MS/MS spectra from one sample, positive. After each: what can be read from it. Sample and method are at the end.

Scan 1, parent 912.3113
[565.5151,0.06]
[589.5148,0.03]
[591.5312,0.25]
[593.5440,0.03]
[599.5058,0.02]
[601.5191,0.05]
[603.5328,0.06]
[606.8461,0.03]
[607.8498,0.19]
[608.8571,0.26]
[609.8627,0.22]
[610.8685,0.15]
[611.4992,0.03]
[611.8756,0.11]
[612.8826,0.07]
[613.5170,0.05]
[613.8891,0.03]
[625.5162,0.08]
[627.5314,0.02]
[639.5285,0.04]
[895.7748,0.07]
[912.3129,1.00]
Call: Unknown. Elutes at 10.5 min.

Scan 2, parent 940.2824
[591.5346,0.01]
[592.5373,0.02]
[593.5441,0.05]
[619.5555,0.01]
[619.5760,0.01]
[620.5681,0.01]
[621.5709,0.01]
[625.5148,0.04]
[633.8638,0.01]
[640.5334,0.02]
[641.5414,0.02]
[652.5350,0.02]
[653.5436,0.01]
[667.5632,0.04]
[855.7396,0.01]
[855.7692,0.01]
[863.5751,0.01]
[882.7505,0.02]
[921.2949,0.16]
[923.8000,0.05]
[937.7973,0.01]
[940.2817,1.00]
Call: No annotation. Elutes at 10.5 min.

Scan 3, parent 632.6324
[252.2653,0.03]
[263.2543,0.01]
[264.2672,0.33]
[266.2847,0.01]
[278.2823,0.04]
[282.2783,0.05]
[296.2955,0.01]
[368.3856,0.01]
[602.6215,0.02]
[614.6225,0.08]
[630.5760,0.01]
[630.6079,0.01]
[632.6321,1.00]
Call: Cer 18:1;O2/24:0, C42H83NO3, [M+H-H2O]+; ceramide by its class-specific fragments. Elutes at 10.5 min.
Peak assignments: 264.2672 C18H34N+ | 278.2823 C19H36N+ | 282.2783 C18H36NO+ | 602.6215 C41H80NO+ | 614.6225 C42H80NO+ | 632.6321 C42H82NO2+ (precursor)

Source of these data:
Species: Ovis aries
Dose: medium
Material: plasma
Treatment: gestational BPA
Data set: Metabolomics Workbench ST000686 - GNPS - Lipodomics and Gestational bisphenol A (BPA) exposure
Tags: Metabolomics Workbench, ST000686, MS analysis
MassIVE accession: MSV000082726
